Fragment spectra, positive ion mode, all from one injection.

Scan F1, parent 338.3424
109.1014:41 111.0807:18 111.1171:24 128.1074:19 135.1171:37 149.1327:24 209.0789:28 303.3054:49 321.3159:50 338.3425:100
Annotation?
Level 3: C22H43NO | [M+H]+ | FA 22:1 amide or isomer. (fatty acid amide). RT = 8.5 min.
Peaks: m/z 109.1014 C8H13+ | m/z 111.1171 C8H15+ | m/z 128.1074 C7H14NO+ | m/z 135.1171 C10H15+ | m/z 149.1327 C11H17+ (loss of C11H27NO) | m/z 303.3054 C22H39+ (loss of H2O + NH3) | m/z 321.3159 C22H41O+ (loss of NH3) | m/z 338.3425 C22H44NO+ precursor

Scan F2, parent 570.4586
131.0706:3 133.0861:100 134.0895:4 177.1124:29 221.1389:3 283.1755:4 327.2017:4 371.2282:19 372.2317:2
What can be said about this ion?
C29H64NO9+; most likely C29H60O9 as [M+NH4]+. No structure assigned. Class: Organooxygen compounds. Estimated probability 0.92. RT = 8.0 min.
Peaks: m/z 133.0861 C6H13O3+ | m/z 177.1124 C8H17O4+ | m/z 283.1755 C12H27O7+ | m/z 327.2017 C14H31O8+ | m/z 371.2282 C16H35O9+ (loss of C13H29N)
Structure candidates for C29H60O9 [M+NH4]+, most likely first: 27% CCCCCCCCCCCC(C)OCCOCCOCCOCCOCCOCCOCCOCCO | 18% CCCCCCCCCCCCCOCCOCCOCCOCCOCCOCCOCCOCCO | 55% none of these

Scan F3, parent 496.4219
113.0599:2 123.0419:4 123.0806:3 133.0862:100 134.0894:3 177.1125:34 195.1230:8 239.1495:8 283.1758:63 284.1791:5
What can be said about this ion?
C26H58NO7+; most likely C26H54O7 as [M+NH4]+. No structure assigned. Class: Organooxygen compounds. Estimated probability 0.94. RT = 8.2 min.
Peaks: m/z 195.1230 C8H19O5+ | m/z 239.1495 C10H23O6+ | m/z 283.1758 C12H27O7+
Structure candidates for C26H54O7 [M+NH4]+, most likely first: 43% 3,6,9,12,15,18-Hexaoxadotriacontan-1-ol, CCCCCCCCCCCCCCOCCOCCOCCOCCOCCOCCO | 7% CCCCCCCCCCCCC(C)OCCOCCOCCOCCOCCOCCO (in silico) | 50% none of these

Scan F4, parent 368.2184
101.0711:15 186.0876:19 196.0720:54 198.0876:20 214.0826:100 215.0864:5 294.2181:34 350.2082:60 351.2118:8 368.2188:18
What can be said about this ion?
Ion formula probably C18H30N3O5+. Estimated probability 0.63. RT = 4.8 min.
Peaks: m/z 101.0711 C4H9N2O+ | m/z 186.0876 C7H12N3O3+ (loss of C11H18O2) | m/z 196.0720 C8H10N3O3+ (loss of C10H20O2) | m/z 198.0876 C8H12N3O3+ (loss of C10H18O2) | m/z 214.0826 C8H12N3O4+ (loss of C10H18O) | m/z 294.2181 C16H28N3O2+ (loss of C2H2O3) | m/z 350.2082 C18H28N3O4+ (loss of H2O) | m/z 368.2188 C18H30N3O5+ precursor

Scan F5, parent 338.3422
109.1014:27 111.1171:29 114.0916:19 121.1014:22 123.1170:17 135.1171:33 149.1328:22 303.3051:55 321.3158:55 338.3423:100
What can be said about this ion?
FA 22:1 amide, C22H43NO, [M+H]+ (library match). (fatty acid amide). RT = 8.9 min.
Peaks: m/z 109.1014 C8H13+ | m/z 111.1171 C8H15+ | m/z 114.0916 C6H12NO+ | m/z 121.1014 C9H13+ | m/z 123.1170 C9H15+ | m/z 135.1171 C10H15+ | m/z 149.1328 C11H17+ (loss of C11H27NO) | m/z 303.3051 C22H39+ (loss of H2O + NH3) | m/z 321.3158 C22H41O+ (loss of NH3) | m/z 338.3423 C22H44NO+ precursor

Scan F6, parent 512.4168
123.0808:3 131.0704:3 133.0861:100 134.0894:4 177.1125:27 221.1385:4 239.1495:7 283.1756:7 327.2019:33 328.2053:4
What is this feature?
C26H58NO8+; most likely C26H54O8 as [M+NH4]+. No structure assigned. Class: Organooxygen compounds. Estimated probability 0.96. RT = 7.8 min.
Peaks: m/z 133.0861 C6H13O3+ | m/z 177.1125 C8H17O4+ | m/z 221.1385 C10H21O5+ | m/z 239.1495 C10H23O6+ | m/z 283.1756 C12H27O7+ | m/z 327.2019 C14H31O8+ (loss of C12H27N)
Structure candidates for C26H54O8 [M+NH4]+, most likely first: 38% Dodecylheptaglycol, CCCCCCCCCCCCOCCOCCOCCOCCOCCOCCOCCO | 4% CCCCCCCCCCC(C)OCCOCCOCCOCCOCCOCCOCCO (in silico) | 4% CCCCCCCC(CCCC)OCCOCCOCCOCCOCCOCCOCCO | 54% none of these

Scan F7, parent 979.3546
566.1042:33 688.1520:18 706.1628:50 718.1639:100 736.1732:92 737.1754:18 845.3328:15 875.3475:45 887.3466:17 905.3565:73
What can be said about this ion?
Unassigned. RT = 5.1 min

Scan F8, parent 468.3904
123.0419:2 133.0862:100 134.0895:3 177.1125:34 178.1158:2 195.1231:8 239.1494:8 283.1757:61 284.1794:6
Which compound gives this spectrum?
C24H54NO7+; most likely C24H50O7 as [M+NH4]+. No structure assigned. Class: Organooxygen compounds. Estimated probability 0.96. RT = 7.8 min.
Peaks: m/z 195.1231 C8H19O5+ | m/z 239.1494 C10H23O6+ | m/z 283.1757 C12H27O7+ (loss of C12H27N)
Structure candidates for C24H50O7 [M+NH4]+, most likely first: 30% Hexaethylene glycol monododecyl ether, CCCCCCCCCCCCOCCOCCOCCOCCOCCOCCO | 7% CCCCCCCCCCC(C)OCCOCCOCCOCCOCCOCCO (in silico) | 7% CC(C)CC(C)CC(CC(C)C)OCCOCCOCCOCCOCCOCCO | 56% none of these

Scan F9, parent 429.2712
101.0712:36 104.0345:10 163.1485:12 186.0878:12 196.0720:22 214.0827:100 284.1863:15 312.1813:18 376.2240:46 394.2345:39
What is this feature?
C20H37N4O6+; most likely C20H33N3O6 as [M+NH4]+. No structure assigned. Class: Carboxylic acids and derivatives. Estimated probability 0.93. RT = 5.3 min.
Peaks: m/z 101.0712 C4H9N2O+ | m/z 104.0345 C3H6NO3+ | m/z 163.1485 C12H19+ | m/z 186.0878 C7H12N3O3+ | m/z 196.0720 C8H10N3O3+ | m/z 214.0827 C8H12N3O4+ | m/z 284.1863 C15H26NO4+ (loss of C5H11N3O2) | m/z 312.1813 C16H26NO5+ (loss of C4H11N3O) | m/z 376.2240 C20H30N3O4+ (loss of 2 H2O + NH3) | m/z 394.2345 C20H32N3O5+ (loss of H2O + NH3)

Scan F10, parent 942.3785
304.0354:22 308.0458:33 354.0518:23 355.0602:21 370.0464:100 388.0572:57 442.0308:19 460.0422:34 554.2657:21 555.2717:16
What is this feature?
Not annotated. RT = 7.0 min

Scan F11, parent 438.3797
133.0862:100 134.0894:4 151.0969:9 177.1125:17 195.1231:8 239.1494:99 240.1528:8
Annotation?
C23H52NO6+; most likely C23H48O6 as [M+NH4]+. No structure assigned. Class: Organooxygen compounds. Estimated probability 0.92. RT = 8.0 min.
Peaks: m/z 151.0969 C6H15O4+ | m/z 195.1231 C8H19O5+ | m/z 239.1494 C10H23O6+ (loss of C13H29N)
Structure candidates for C23H48O6 [M+NH4]+, most likely first: 13% 2-[2-[2-[2-(2-tridecoxyethoxy)ethoxy]ethoxy]ethoxy]ethanol, CCCCCCCCCCCCCOCCOCCOCCOCCOCCO | 12% CCCCCCCCCCCC(C)OCCOCCOCCOCCOCCO (in silico) | 75% none of these

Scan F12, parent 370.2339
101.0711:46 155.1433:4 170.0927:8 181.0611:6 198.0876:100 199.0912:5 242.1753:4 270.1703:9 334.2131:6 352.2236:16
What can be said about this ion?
Composition C18H32N3O5+; not identified further. Class: Carboxylic acids and derivatives. Estimated probability 0.99. RT = 5.1 min.
Peaks: m/z 101.0711 C4H9N2O+ | m/z 170.0927 C7H12N3O2+ | m/z 181.0611 C8H9N2O3+ (loss of C10H23NO2) | m/z 198.0876 C8H12N3O3+ (loss of C10H20O2) | m/z 270.1703 C14H24NO4+ (loss of C4H8N2O) | m/z 334.2131 C18H28N3O3+ (loss of 2 H2O) | m/z 352.2236 C18H30N3O4+ (loss of H2O)

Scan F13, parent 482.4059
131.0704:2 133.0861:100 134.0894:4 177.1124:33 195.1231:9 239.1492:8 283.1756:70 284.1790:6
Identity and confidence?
C25H56NO7+; most likely C25H52O7 as [M+NH4]+. No structure assigned. Class: Organooxygen compounds. Estimated probability 0.90. RT = 8.0 min.
Peaks: m/z 195.1231 C8H19O5+ | m/z 239.1492 C10H23O6+ | m/z 283.1756 C12H27O7+ (loss of C13H29N)
Structure candidates for C25H52O7 [M+NH4]+, most likely first: 24% CCCCCCCCCCCCCOCCOCCOCCOCCOCCOCCO | 8% CCCCCCCCCCCC(C)OCCOCCOCCOCCOCCOCCO (in silico) | 68% none of these

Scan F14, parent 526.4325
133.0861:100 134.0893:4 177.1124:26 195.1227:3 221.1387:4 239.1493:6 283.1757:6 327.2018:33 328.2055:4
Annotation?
C27H60NO8+; most likely C27H56O8 as [M+NH4]+. No structure assigned. Class: Organooxygen compounds. Estimated probability 0.98. RT = 8.0 min.
Peaks: m/z 239.1493 C10H23O6+ | m/z 283.1757 C12H27O7+ | m/z 327.2018 C14H31O8+ (loss of C13H29N)
Structure candidates for C27H56O8 [M+NH4]+, most likely first: 17% CCCCCCCCCCCCCOCCOCCOCCOCCOCCOCCOCCO | 9% CCCCCCCCCCCC(C)OCCOCCOCCOCCOCCOCCOCCO (in silico) | 74% none of these

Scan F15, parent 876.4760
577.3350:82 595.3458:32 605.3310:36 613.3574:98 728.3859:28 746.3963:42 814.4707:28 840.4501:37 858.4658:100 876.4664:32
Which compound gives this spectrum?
No annotation. RT = 4.8 min

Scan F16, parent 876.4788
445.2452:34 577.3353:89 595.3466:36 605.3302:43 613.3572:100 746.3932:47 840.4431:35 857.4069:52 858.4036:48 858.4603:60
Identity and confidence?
Not annotated. RT = 4.8 min

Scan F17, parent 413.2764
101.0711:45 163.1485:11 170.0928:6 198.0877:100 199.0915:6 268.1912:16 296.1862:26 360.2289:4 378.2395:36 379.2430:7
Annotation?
Ion formula probably C20H37N4O5+. Estimated probability 0.63. RT = 5.6 min.
Peaks: m/z 101.0711 C4H9N2O+ | m/z 163.1485 C12H19+ | m/z 170.0928 C7H12N3O2+ | m/z 198.0877 C8H12N3O3+ | m/z 268.1912 C15H26NO3+ (loss of C5H11N3O2) | m/z 296.1862 C16H26NO4+ (loss of C4H11N3O) | m/z 360.2289 C20H30N3O3+ (loss of 2 H2O + NH3) | m/z 378.2395 C20H32N3O4+ (loss of H2O + NH3)

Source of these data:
Organism: Variovorax sp. OK202
Acquired on: Q Exactive
Method: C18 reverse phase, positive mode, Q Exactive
Strain: Variovorax sp. OK202
Medium: R2A
Material: culture supernatant
Extract: methanol-water (1:1)
Project: Populus trees 153 microbial isolates
Accession: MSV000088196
